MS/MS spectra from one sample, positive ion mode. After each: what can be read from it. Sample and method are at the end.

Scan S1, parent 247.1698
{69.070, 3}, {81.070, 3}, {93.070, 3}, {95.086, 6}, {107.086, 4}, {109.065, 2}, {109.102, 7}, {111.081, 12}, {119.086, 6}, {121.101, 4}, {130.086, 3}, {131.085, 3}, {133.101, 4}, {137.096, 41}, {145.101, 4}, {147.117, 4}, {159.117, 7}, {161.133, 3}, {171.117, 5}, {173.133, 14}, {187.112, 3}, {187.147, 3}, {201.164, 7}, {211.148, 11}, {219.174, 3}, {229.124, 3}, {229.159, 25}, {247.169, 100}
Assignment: Composition C16H23O2+; not identified further. (p = 1.00). Retention 368 s.
Peaks:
- m/z 247.169 C16H23O2+ precursor
- m/z 229.159 C16H21O+ (H2O lost)
- m/z 219.174 C15H23O+ (CO lost)
- m/z 211.148 C16H19+ (2 H2O lost)
- m/z 201.164 C15H21+ (CH2O2 lost)
- m/z 187.112 C13H15O+ (C3H8O lost)
- m/z 173.133 C13H17+ (C3H6O2 lost)
- m/z 171.117 C13H15+ (C3H8O2 lost)
- m/z 161.133 C12H17+ (C4H6O2 lost)
- m/z 159.117 C12H15+ (C4H8O2 lost)
- m/z 147.117 C11H15+
- m/z 145.101 C11H13+
- m/z 137.096 C9H13O+
- m/z 133.101 C10H13+
- m/z 131.085 C10H11+
- m/z 121.101 C9H13+
- m/z 119.086 C9H11+
- m/z 111.081 C7H11O+
- m/z 109.102 C8H13+
- m/z 109.065 C7H9O+
- m/z 107.086 C8H11+
- m/z 95.086 C7H11+
- m/z 93.070 C7H9+
- m/z 81.070 C6H9+
- m/z 69.070 C5H9+

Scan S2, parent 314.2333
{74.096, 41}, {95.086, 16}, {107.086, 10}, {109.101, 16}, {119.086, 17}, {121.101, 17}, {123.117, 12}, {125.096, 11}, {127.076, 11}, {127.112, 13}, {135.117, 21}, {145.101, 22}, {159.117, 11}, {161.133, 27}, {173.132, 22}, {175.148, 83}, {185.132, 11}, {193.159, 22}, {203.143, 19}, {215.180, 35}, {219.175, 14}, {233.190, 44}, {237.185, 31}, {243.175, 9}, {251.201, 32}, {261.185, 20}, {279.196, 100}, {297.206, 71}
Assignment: Composition C17H32NO4+; not identified further. (p = 0.96). Retention 369 s.
Peaks:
- m/z 297.206 C17H29O4+ (NH3 lost)
- m/z 279.196 C17H27O3+ (H2O + NH3 lost)
- m/z 261.185 C17H25O2+ (2 H2O + NH3 lost)
- m/z 251.201 C16H27O2+ (CH5NO2 lost)
- m/z 243.175 C17H23O+ (H9NO3 lost)
- m/z 237.185 C15H25O2+ (C2H7NO2 lost)
- m/z 233.190 C16H25O+ (CH7NO3 lost)
- m/z 219.175 C15H23O+ (C2H9NO3 lost)
- m/z 215.180 C16H23+ (CH9NO4 lost)
- m/z 203.143 C14H19O+
- m/z 193.159 C13H21O+
- m/z 185.132 C14H17+
- m/z 161.133 C12H17+
- m/z 159.117 C12H15+
- m/z 145.101 C11H13+
- m/z 135.117 C10H15+
- m/z 127.112 C8H15O+
- m/z 127.076 C7H11O2+
- m/z 125.096 C8H13O+
- m/z 123.117 C9H15+
- m/z 121.101 C9H13+
- m/z 119.086 C9H11+
- m/z 109.101 C8H13+
- m/z 107.086 C8H11+
- m/z 95.086 C7H11+

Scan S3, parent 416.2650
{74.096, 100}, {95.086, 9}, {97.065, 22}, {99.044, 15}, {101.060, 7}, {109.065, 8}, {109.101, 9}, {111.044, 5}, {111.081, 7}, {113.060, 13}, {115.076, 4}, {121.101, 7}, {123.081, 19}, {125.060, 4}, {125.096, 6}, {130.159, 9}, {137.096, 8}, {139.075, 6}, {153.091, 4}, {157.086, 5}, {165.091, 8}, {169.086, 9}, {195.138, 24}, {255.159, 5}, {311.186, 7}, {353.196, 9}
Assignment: Composition C21H38NO7+; not identified further. (p = 0.91). Retention 371 s.
Peaks:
- m/z 353.196 C19H29O6+ (C2H9NO lost)
- m/z 311.186 C17H27O5+
- m/z 255.159 C14H23O4+
- m/z 195.138 C12H19O2+
- m/z 169.086 C9H13O3+
- m/z 165.091 C10H13O2+
- m/z 157.086 C8H13O3+
- m/z 153.091 C9H13O2+
- m/z 139.075 C8H11O2+
- m/z 137.096 C9H13O+
- m/z 125.096 C8H13O+
- m/z 125.060 C7H9O2+
- m/z 123.081 C8H11O+
- m/z 121.101 C9H13+
- m/z 115.076 C6H11O2+
- m/z 113.060 C6H9O2+
- m/z 111.081 C7H11O+
- m/z 111.044 C6H7O2+
- m/z 109.101 C8H13+
- m/z 109.065 C7H9O+
- m/z 101.060 C5H9O2+
- m/z 99.044 C5H7O2+
- m/z 97.065 C6H9O+
- m/z 95.086 C7H11+

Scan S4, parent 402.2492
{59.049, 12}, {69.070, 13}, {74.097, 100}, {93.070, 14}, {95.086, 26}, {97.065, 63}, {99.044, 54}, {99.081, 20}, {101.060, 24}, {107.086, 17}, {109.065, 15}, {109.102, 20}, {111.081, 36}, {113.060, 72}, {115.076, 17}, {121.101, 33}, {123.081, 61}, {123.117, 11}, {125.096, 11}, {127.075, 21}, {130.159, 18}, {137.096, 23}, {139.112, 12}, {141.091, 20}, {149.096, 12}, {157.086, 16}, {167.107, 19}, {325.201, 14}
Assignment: Best ion formula, uncertain: C20H36NO7+. (p = 0.80). Retention 382 s.
Peaks:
- m/z 325.201 C18H29O5+ (C2H7NO2 lost)
- m/z 167.107 C10H15O2+
- m/z 157.086 C8H13O3+
- m/z 149.096 C10H13O+
- m/z 141.091 C8H13O2+
- m/z 139.112 C9H15O+
- m/z 137.096 C9H13O+
- m/z 127.075 C7H11O2+
- m/z 125.096 C8H13O+
- m/z 123.117 C9H15+
- m/z 123.081 C8H11O+
- m/z 121.101 C9H13+
- m/z 115.076 C6H11O2+
- m/z 113.060 C6H9O2+
- m/z 111.081 C7H11O+
- m/z 109.102 C8H13+
- m/z 109.065 C7H9O+
- m/z 107.086 C8H11+
- m/z 101.060 C5H9O2+
- m/z 99.081 C6H11O+
- m/z 99.044 C5H7O2+
- m/z 97.065 C6H9O+
- m/z 95.086 C7H11+
- m/z 93.070 C7H9+
- m/z 69.070 C5H9+
- m/z 59.049 C3H7O+

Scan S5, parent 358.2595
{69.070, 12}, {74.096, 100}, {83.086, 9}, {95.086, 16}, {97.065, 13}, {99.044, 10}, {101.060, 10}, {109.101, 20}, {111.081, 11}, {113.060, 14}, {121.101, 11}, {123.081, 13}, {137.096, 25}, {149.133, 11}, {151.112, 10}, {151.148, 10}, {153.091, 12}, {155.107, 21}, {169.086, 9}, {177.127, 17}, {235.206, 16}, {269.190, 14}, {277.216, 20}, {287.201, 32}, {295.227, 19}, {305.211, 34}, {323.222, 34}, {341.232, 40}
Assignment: Composition C19H36NO5+; not identified further. (p = 1.00). Retention 388 s.
Peaks:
- m/z 341.232 C19H33O5+ (NH3 lost)
- m/z 323.222 C19H31O4+ (H2O + NH3 lost)
- m/z 305.211 C19H29O3+ (2 H2O + NH3 lost)
- m/z 295.227 C18H31O3+ (CH5NO2 lost)
- m/z 287.201 C19H27O2+ (H9NO3 lost)
- m/z 277.216 C18H29O2+ (CH7NO3 lost)
- m/z 269.190 C19H25O+ (H11NO4 lost)
- m/z 235.206 C16H27O+
- m/z 177.127 C12H17O+
- m/z 169.086 C9H13O3+
- m/z 155.107 C9H15O2+
- m/z 153.091 C9H13O2+
- m/z 151.148 C11H19+
- m/z 151.112 C10H15O+
- m/z 149.133 C11H17+
- m/z 137.096 C9H13O+
- m/z 123.081 C8H11O+
- m/z 121.101 C9H13+
- m/z 113.060 C6H9O2+
- m/z 111.081 C7H11O+
- m/z 109.101 C8H13+
- m/z 101.060 C5H9O2+
- m/z 99.044 C5H7O2+
- m/z 97.065 C6H9O+
- m/z 95.086 C7H11+
- m/z 83.086 C6H11+
- m/z 69.070 C5H9+

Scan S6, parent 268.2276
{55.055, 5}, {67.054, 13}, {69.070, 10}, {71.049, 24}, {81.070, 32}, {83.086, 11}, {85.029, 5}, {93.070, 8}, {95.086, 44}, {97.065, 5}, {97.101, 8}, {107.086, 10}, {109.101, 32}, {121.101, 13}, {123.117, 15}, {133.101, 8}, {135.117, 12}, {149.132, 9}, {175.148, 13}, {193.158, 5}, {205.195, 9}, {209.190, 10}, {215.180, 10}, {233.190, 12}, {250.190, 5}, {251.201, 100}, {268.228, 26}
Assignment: Composition C16H30NO2+; not identified further. (p = 0.98). Retention 392 s.
Peaks:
- m/z 268.228 C16H30NO2+ precursor
- m/z 251.201 C16H27O2+ (NH3 lost)
- m/z 233.190 C16H25O+ (H2O + NH3 lost)
- m/z 215.180 C16H23+ (2 H2O + NH3 lost)
- m/z 209.190 C14H25O+ (C2H5NO lost)
- m/z 205.195 C15H25+ (CH5NO2 lost)
- m/z 193.158 C13H21O+ (C3H9NO lost)
- m/z 175.148 C13H19+ (C3H11NO2 lost)
- m/z 149.132 C11H17+
- m/z 135.117 C10H15+
- m/z 133.101 C10H13+
- m/z 123.117 C9H15+
- m/z 121.101 C9H13+
- m/z 109.101 C8H13+
- m/z 107.086 C8H11+
- m/z 97.101 C7H13+
- m/z 97.065 C6H9O+
- m/z 95.086 C7H11+
- m/z 93.070 C7H9+
- m/z 85.029 C4H5O2+
- m/z 83.086 C6H11+
- m/z 81.070 C6H9+
- m/z 71.049 C4H7O+
- m/z 69.070 C5H9+
- m/z 67.054 C5H7+
- m/z 55.055 C4H7+

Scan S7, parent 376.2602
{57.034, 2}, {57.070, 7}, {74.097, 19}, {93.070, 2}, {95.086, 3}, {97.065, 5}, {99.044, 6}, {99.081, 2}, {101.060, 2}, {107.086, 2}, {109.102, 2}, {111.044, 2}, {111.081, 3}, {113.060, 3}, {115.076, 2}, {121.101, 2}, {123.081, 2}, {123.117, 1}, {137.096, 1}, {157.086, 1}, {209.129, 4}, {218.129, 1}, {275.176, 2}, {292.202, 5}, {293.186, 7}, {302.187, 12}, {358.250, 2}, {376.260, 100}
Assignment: Likely formula C21H33N3O3 ([M+H]+, ion C21H34N3O3+). (p = 0.82). Retention 401 s.
Chance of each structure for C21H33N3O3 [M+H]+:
- CC(C)(C)C(=O)Nc1cc(NC(=O)C(C)(C)C)cc(NC(=O)C(C)(C)C)c1 0.20
- 16-[(aminocarbonyl)hydrazono]stachan-18-oic acid, CC12CCC3C(CCC4C(C)(C(=O)O)CCCC34C)(CC1=NNC(N)=O)C2 0.05
- something else 0.75
Peaks:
- m/z 376.260 C21H34N3O3+ precursor
- m/z 358.250 C21H32N3O2+ (H2O lost)
- m/z 302.187 C17H24N3O2+ (C4H10O lost)
- m/z 293.186 C16H25N2O3+ (C5H9N lost)
- m/z 292.202 C16H26N3O2+ (C5H8O lost)
- m/z 275.176 C16H23N2O2+
- m/z 218.129 C12H16N3O+
- m/z 209.129 C11H17N2O2+
- m/z 157.086 C8H13O3+
- m/z 137.096 C9H13O+
- m/z 123.117 C9H15+
- m/z 123.081 C8H11O+
- m/z 121.101 C9H13+
- m/z 115.076 C6H11O2+
- m/z 113.060 C6H9O2+
- m/z 111.081 C7H11O+
- m/z 111.044 C6H7O2+
- m/z 109.102 C8H13+
- m/z 107.086 C8H11+
- m/z 101.060 C5H9O2+
- m/z 99.081 C6H11O+
- m/z 99.044 C5H7O2+
- m/z 97.065 C6H9O+
- m/z 95.086 C7H11+
- m/z 93.070 C7H9+
- m/z 74.097 C4H12N+
- m/z 57.070 C4H9+
- m/z 57.034 C3H5O+

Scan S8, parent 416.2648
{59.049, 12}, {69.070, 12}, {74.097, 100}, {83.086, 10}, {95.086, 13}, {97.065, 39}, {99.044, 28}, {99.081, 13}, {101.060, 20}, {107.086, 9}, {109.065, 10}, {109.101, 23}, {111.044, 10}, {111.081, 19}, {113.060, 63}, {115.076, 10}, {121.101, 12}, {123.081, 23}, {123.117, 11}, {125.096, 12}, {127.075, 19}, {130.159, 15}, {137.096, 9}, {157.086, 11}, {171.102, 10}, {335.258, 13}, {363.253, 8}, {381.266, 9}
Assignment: Composition C21H38NO7+; not identified further. (p = 0.91). Retention 407 s.
Peaks:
- m/z 171.102 C9H15O3+
- m/z 157.086 C8H13O3+
- m/z 137.096 C9H13O+
- m/z 127.075 C7H11O2+
- m/z 125.096 C8H13O+
- m/z 123.117 C9H15+
- m/z 123.081 C8H11O+
- m/z 121.101 C9H13+
- m/z 115.076 C6H11O2+
- m/z 113.060 C6H9O2+
- m/z 111.081 C7H11O+
- m/z 111.044 C6H7O2+
- m/z 109.101 C8H13+
- m/z 109.065 C7H9O+
- m/z 107.086 C8H11+
- m/z 101.060 C5H9O2+
- m/z 99.081 C6H11O+
- m/z 99.044 C5H7O2+
- m/z 97.065 C6H9O+
- m/z 95.086 C7H11+
- m/z 83.086 C6H11+
- m/z 69.070 C5H9+
- m/z 59.049 C3H7O+

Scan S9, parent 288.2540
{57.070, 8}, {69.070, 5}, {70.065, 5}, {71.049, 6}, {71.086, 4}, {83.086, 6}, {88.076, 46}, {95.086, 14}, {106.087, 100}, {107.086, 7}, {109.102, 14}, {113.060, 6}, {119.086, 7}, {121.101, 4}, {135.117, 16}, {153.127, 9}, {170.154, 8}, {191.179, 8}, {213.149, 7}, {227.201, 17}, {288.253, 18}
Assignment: C16H33NO3, [M+H]+: Lauryl diethanolamide or an isomer (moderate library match). CCCCCCCCCCCC(=O)N(CCO)CCO Chain, branch and double-bond positions are not determined. Class: Lipids and lipid-like molecules > Fatty Acyls. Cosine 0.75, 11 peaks. Retention 420 s.
Peaks:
- m/z 288.253 C16H34NO3+ precursor
- m/z 227.201 C14H27O2+ (C2H7NO lost)
- m/z 109.102 C8H13+
- m/z 106.087 C4H12NO2+
- m/z 95.086 C7H11+
- m/z 88.076 C4H10NO+
- m/z 83.086 C6H11+
- m/z 71.086 C5H11+
- m/z 70.065 C4H8N+
- m/z 57.070 C4H9+

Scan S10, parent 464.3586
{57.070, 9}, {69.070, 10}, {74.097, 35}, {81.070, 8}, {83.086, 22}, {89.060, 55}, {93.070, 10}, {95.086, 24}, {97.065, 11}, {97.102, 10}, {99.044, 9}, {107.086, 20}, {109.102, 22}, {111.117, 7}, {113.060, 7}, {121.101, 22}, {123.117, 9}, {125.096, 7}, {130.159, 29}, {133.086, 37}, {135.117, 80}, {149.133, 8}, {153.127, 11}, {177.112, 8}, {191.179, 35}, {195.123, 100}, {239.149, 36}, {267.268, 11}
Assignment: Composition C24H50NO7+; not identified further. (p = 0.90). Retention 428 s.
Peaks:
- m/z 267.268 C18H35O+
- m/z 239.149 C10H23O6+
- m/z 195.123 C8H19O5+
- m/z 191.179 C14H23+
- m/z 153.127 C10H17O+
- m/z 149.133 C11H17+
- m/z 135.117 C10H15+
- m/z 125.096 C8H13O+
- m/z 123.117 C9H15+
- m/z 121.101 C9H13+
- m/z 113.060 C6H9O2+
- m/z 111.117 C8H15+
- m/z 109.102 C8H13+
- m/z 107.086 C8H11+
- m/z 99.044 C5H7O2+
- m/z 97.102 C7H13+
- m/z 97.065 C6H9O+
- m/z 95.086 C7H11+
- m/z 93.070 C7H9+
- m/z 83.086 C6H11+
- m/z 81.070 C6H9+
- m/z 69.070 C5H9+
- m/z 57.070 C4H9+

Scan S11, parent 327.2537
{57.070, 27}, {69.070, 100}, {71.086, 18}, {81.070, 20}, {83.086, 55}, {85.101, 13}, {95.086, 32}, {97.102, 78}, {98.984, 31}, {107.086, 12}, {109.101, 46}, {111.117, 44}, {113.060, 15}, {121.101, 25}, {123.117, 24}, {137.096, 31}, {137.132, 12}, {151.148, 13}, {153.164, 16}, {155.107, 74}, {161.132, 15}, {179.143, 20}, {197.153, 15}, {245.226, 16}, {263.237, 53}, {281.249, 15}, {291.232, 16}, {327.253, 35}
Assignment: Composition C19H35O4+; not identified further. (p = 1.00). Retention 463 s.
Peaks:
- m/z 327.253 C19H35O4+ precursor
- m/z 291.232 C19H31O2+ (2 H2O lost)
- m/z 281.249 C18H33O2+ (CH2O2 lost)
- m/z 263.237 C18H31O+ (CH2O2 + H2O lost)
- m/z 245.226 C18H29+ (CH6O4 lost)
- m/z 197.153 C12H21O2+
- m/z 179.143 C12H19O+
- m/z 161.132 C12H17+
- m/z 155.107 C9H15O2+
- m/z 153.164 C11H21+
- m/z 151.148 C11H19+
- m/z 137.132 C10H17+
- m/z 137.096 C9H13O+
- m/z 123.117 C9H15+
- m/z 121.101 C9H13+
- m/z 113.060 C6H9O2+
- m/z 111.117 C8H15+
- m/z 109.101 C8H13+
- m/z 107.086 C8H11+
- m/z 97.102 C7H13+
- m/z 95.086 C7H11+
- m/z 85.101 C6H13+
- m/z 83.086 C6H11+
- m/z 81.070 C6H9+
- m/z 71.086 C5H11+
- m/z 69.070 C5H9+
- m/z 57.070 C4H9+

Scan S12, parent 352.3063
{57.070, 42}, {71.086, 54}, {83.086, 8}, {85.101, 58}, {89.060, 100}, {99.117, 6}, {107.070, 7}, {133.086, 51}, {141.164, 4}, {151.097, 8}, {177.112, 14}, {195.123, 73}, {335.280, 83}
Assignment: Likely formula C18H38O5 ([M+NH4]+, ion C18H42NO5+). Class: Organooxygen compounds. (p = 0.96). Retention 466 s.
Chance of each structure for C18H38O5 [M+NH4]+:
- 2-[2-[2-(2-decoxyethoxy)ethoxy]ethoxy]ethanol, CCCCCCCCCCOCCOCCOCCOCCO 0.37
- 2-[2-[2-[2-(8-methylnonoxy)ethoxy]ethoxy]ethoxy]ethanol, CC(C)CCCCCCCOCCOCCOCCOCCO 0.05
- something else 0.58
Peaks:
- m/z 335.280 C18H39O5+ (NH3 lost)
- m/z 195.123 C8H19O5+
- m/z 151.097 C6H15O4+
- m/z 141.164 C10H21+
- m/z 107.070 C4H11O3+
- m/z 99.117 C7H15+
- m/z 85.101 C6H13+
- m/z 83.086 C6H11+
- m/z 71.086 C5H11+
- m/z 57.070 C4H9+

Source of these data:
Organism listed for the study: Cyanobacteria
Mass spectrometer: Q Exactive
Study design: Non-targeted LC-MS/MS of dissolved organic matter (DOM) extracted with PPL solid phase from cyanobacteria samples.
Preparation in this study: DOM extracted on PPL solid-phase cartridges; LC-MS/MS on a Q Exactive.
Material: dissolved organic matter PPL extract
Extract: PPL solid phase extraction
Title: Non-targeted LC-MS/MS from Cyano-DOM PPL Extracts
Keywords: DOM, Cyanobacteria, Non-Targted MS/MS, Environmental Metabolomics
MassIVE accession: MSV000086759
